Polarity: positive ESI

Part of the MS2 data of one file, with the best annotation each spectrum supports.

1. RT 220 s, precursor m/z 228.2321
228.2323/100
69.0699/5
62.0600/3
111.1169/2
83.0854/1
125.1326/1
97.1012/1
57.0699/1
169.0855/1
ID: Composition C14H30NO+; not identified further.
Peak formulas, by exact mass: 57.0699: C4H9+; 62.0600: C2H8NO+; 69.0699: C5H9+; 83.0854: C6H11+; 97.1012: C7H13+; 111.1169: C8H15+; 125.1326: C9H17+; 228.2323: C14H30NO+ (precursor)

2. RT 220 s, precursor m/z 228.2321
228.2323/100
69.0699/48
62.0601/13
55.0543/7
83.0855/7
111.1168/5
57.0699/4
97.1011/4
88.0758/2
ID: Composition C14H30NO+; not identified further.
Peak formulas, by exact mass: 55.0543: C4H7+; 57.0699: C4H9+; 62.0601: C2H8NO+; 69.0699: C5H9+; 83.0855: C6H11+; 88.0758: C4H10NO+; 97.1011: C7H13+; 111.1168: C8H15+; 228.2323: C14H30NO+ (precursor)

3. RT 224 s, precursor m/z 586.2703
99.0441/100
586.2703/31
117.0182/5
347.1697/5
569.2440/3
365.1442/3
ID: Ion formula probably C24H44NO15+.
Peak formulas, by exact mass: 99.0441: C5H7O2+; 117.0182: C4H5O4+; 347.1697: C16H27O8+; 586.2703: C24H44NO15+ (precursor)

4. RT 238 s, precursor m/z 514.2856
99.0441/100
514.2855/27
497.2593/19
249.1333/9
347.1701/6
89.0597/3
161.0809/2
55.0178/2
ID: Ion C22H44NO12+, likely [M+NH4]+ of C22H40O12; structure open. Likely class: Carboxylic acids and derivatives.
Candidates for C22H40O12 [M+NH4]+, with the chance of each: C=CC(=O)OCCOCCOCCOCCOCCOCCOCCOCCOCCC(=O)O (0.06); O=C1CCOCCOCCOCCOCCOC(=O)CCOCCOCCOCCOCCO1 (in silico) (0.05); other (0.89)
Peak formulas, by exact mass: 99.0441: C5H7O2+; 249.1333: C11H21O6+; 497.2593: C22H41O12+; 514.2855: C22H44NO12+ (precursor)

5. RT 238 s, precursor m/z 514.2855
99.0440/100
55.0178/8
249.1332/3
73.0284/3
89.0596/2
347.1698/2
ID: Ion C22H44NO12+, likely [M+NH4]+ of C22H40O12; structure open. Likely class: Carboxylic acids and derivatives.
Candidates for C22H40O12 [M+NH4]+, with the chance of each: C=CC(=O)OCCOCCOCCOCCOCCOCCOCCOCCOCCC(=O)O (0.06); O=C1CCOCCOCCOCCOCCOC(=O)CCOCCOCCOCCOCCO1 (in silico) (0.05); other (0.89)
Peak formulas, by exact mass: 55.0178: C3H3O+; 99.0440: C5H7O2+

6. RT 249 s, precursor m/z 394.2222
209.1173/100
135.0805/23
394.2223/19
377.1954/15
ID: C21H28O6, seen as [M+NH4]+; assigned to Bisphenol A bis(2,3-dihydroxypropyl) ether, CC(C)(c1ccc(OCC(O)CO)cc1)c1ccc(OCC(O)CO)cc1. Likely class: Benzene and substituted derivatives.
Candidates for C21H28O6 [M+NH4]+, with the chance of each: Bisphenol A bis(2,3-dihydroxypropyl) ether, CC(C)(c1ccc(OCC(O)CO)cc1)c1ccc(OCC(O)CO)cc1 (0.92); other (0.08)
Peak formulas, by exact mass: 135.0805: C9H11O+; 209.1173: C12H17O3+ from *C(C)(C)c1ccc(OCC(O)CO)cc1; 377.1954: C21H29O6+; 394.2223: C21H32NO6+ (precursor)

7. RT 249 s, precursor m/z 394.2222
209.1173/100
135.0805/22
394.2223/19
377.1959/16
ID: C21H28O6, seen as [M+NH4]+; assigned to Bisphenol A bis(2,3-dihydroxypropyl) ether, CC(C)(c1ccc(OCC(O)CO)cc1)c1ccc(OCC(O)CO)cc1.
Candidates for C21H28O6 [M+NH4]+, with the chance of each: Bisphenol A bis(2,3-dihydroxypropyl) ether, CC(C)(c1ccc(OCC(O)CO)cc1)c1ccc(OCC(O)CO)cc1 (0.92); other (0.08)
Peak formulas, by exact mass: 135.0805: C9H11O+; 209.1173: C12H17O3+ from *C(C)(C)c1ccc(OCC(O)CO)cc1; 377.1959: C21H29O6+; 394.2223: C21H32NO6+ (precursor)

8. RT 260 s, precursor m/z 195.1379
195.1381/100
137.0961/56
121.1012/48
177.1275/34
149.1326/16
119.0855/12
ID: Composition C12H19O2+; not identified further.
Peak formulas, by exact mass: 119.0855: C9H11+; 121.1012: C9H13+; 137.0961: C9H13O+; 149.1326: C11H17+; 177.1275: C12H17O+; 195.1381: C12H19O2+ (precursor)

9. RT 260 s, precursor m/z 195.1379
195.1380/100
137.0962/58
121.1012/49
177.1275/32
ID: Composition C12H19O2+; not identified further.
Peak formulas, by exact mass: 121.1012: C9H13+; 137.0962: C9H13O+; 177.1275: C12H17O+; 195.1380: C12H19O2+ (precursor)

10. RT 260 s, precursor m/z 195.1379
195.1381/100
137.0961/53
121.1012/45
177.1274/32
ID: Composition C12H19O2+; not identified further.
Peak formulas, by exact mass: 121.1012: C9H13+; 137.0961: C9H13O+; 177.1274: C12H17O+; 195.1381: C12H19O2+ (precursor)

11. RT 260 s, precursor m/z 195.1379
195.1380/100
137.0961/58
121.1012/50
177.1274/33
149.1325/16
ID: Composition C12H19O2+; not identified further.
Candidates for C12H18O2 [M+H]+, with the chance of each: 3,4,4-trimethyl-5-(2-oxopropyl)cyclohex-2-en-1-one, CC(=O)CC1CC(=O)C=C(C)C1(C)C (0.11); 7,7-dimethyl-1-(2-oxopropyl)bicyclo[2.2.1]heptan-2-one, CC(=O)CC12CCC(CC1=O)C2(C)C (0.07); other (0.82)
Peak formulas, by exact mass: 121.1012: C9H13+; 137.0961: C9H13O+; 149.1325: C11H17+; 177.1274: C12H17O+; 195.1380: C12H19O2+ (precursor)

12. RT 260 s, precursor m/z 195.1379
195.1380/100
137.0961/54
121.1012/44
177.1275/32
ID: Composition C12H19O2+; not identified further.
Peak formulas, by exact mass: 121.1012: C9H13+; 137.0961: C9H13O+; 177.1275: C12H17O+; 195.1380: C12H19O2+ (precursor)

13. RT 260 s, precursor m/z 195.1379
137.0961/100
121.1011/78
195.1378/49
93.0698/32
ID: Composition C12H19O2+; not identified further.
Peak formulas, by exact mass: 93.0698: C7H9+; 121.1011: C9H13+; 137.0961: C9H13O+; 195.1378: C12H19O2+ (precursor)

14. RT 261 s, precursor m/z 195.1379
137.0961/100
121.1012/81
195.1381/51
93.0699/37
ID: Composition C12H19O2+; not identified further.
Peak formulas, by exact mass: 93.0699: C7H9+; 121.1012: C9H13+; 137.0961: C9H13O+; 195.1381: C12H19O2+ (precursor)

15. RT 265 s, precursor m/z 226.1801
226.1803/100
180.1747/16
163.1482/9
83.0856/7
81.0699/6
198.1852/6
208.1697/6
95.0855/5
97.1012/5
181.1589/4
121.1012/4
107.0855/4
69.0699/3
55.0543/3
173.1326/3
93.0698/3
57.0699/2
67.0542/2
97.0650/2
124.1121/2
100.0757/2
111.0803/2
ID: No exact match. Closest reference: FA 13:1;O2 ([M+H-H2O]+ 227.1642), shifted by -0.9840 (+HN -O). That gives C13H24NO2+. Treat the relationship as a lead only.
Peak formulas, by exact mass: 55.0543: C4H7+; 57.0699: C4H9+; 67.0542: C5H7+; 69.0699: C5H9+; 81.0699: C6H9+; 83.0856: C6H11+; 93.0698: C7H9+; 95.0855: C7H11+; 97.0650: C6H9O+; 97.1012: C7H13+; 100.0757: C5H10NO+; 107.0855: C8H11+; 111.0803: C7H11O+; 121.1012: C9H13+; 124.1121: C8H14N+; 163.1482: C12H19+; 180.1747: C12H22N+; 181.1589: C12H21O+; 226.1803: C13H24NO2+ (precursor)

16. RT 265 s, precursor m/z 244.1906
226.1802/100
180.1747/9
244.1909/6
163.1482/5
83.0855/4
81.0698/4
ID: Ion C13H26NO3+, likely [M+H]+ of C13H25NO3; structure open.
Peak formulas, by exact mass: 163.1482: C12H19+; 180.1747: C12H22N+; 226.1802: C13H24NO2+; 244.1909: C13H26NO3+ (precursor)

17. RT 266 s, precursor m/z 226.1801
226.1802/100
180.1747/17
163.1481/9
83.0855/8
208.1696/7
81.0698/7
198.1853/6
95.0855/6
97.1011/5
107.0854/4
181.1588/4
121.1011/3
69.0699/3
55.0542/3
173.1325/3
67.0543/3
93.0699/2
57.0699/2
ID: Composition C13H24NO2+; not identified further. May be an in-source fragment of 16.
Peak formulas, by exact mass: 55.0542: C4H7+; 57.0699: C4H9+; 67.0543: C5H7+; 69.0699: C5H9+; 81.0698: C6H9+; 83.0855: C6H11+; 93.0699: C7H9+; 95.0855: C7H11+; 97.1011: C7H13+; 107.0854: C8H11+; 121.1011: C9H13+; 163.1481: C12H19+; 173.1325: C13H17+; 180.1747: C12H22N+; 181.1588: C12H21O+; 198.1853: C12H24NO+; 208.1696: C13H22NO+; 226.1802: C13H24NO2+ (precursor)

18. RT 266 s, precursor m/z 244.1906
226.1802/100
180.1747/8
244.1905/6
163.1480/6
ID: Ion C13H26NO3+, likely [M+H]+ of C13H25NO3; structure open.
Peak formulas, by exact mass: 163.1480: C12H19+; 180.1747: C12H22N+; 226.1802: C13H24NO2+; 244.1905: C13H26NO3+ (precursor)

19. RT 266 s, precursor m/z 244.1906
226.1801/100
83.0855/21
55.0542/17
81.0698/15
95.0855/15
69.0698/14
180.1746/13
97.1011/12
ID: Ion C13H26NO3+, likely [M+H]+ of C13H25NO3; structure open. Likely class: Fatty Acyls.
Peak formulas, by exact mass: 55.0542: C4H7+; 69.0698: C5H9+; 81.0698: C6H9+; 83.0855: C6H11+; 95.0855: C7H11+; 97.1011: C7H13+; 180.1746: C12H22N+; 226.1801: C13H24NO2+

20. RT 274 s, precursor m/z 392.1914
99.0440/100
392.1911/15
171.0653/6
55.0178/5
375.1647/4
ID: Ion C17H30NO9+, likely [M+NH4]+ of C17H26O9; structure open. Likely class: Carboxylic acids and derivatives.
Candidates for C17H26O9 [M+NH4]+, with the chance of each: C=CC(=O)OCCOCCOCCOCCOC(=O)CCOC(=O)C=C (in silico) (0.17); other (0.83)
Peak formulas, by exact mass: 55.0178: C3H3O+; 99.0440: C5H7O2+; 171.0653: C8H11O4+; 392.1911: C17H30NO9+ (precursor)

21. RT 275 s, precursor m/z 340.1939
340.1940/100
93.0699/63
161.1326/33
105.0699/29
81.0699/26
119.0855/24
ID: Composition C18H30NO3S+; not identified further.
Peak formulas, by exact mass: 81.0699: C6H9+; 93.0699: C7H9+; 105.0699: C8H9+; 119.0855: C9H11+; 161.1326: C12H17+; 340.1940: C18H30NO3S+ (precursor)

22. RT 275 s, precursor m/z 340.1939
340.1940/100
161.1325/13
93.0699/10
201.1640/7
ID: Composition C18H30NO3S+; not identified further.
Peak formulas, by exact mass: 93.0699: C7H9+; 161.1325: C12H17+; 201.1640: C15H21+; 340.1940: C18H30NO3S+ (precursor)

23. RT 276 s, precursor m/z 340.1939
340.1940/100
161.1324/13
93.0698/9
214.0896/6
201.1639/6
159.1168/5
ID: Composition C18H30NO3S+; not identified further.
Peak formulas, by exact mass: 93.0698: C7H9+; 159.1168: C12H15+; 161.1324: C12H17+; 201.1639: C15H21+; 214.0896: C10H16NO2S+; 340.1940: C18H30NO3S+ (precursor)

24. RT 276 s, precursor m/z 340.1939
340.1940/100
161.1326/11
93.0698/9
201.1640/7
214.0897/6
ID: Composition C18H30NO3S+; not identified further.
Peak formulas, by exact mass: 93.0698: C7H9+; 161.1326: C12H17+; 201.1640: C15H21+; 214.0897: C10H16NO2S+; 340.1940: C18H30NO3S+ (precursor)

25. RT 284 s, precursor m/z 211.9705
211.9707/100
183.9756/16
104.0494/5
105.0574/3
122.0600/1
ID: Composition C8H7BrNO+; not identified further.
Candidates for C8H6BrNO [M+H]+, with the chance of each: 4-bromo-1,3-dihydroindol-2-one, O=C1Cc2c(Br)cccc2N1 (0.04); 5-Bromooxindole, O=C1Cc2cc(Br)ccc2N1 (0.04); 7-bromo-1,3-dihydroindol-2-one, O=C1Cc2cccc(Br)c2N1 (0.03); other (0.89)
Peak formulas, by exact mass: 104.0494: C7H6N+; 105.0574: C7H7N+•; 183.9756: C7H7BrN+; 211.9707: C8H7BrNO+ (precursor)
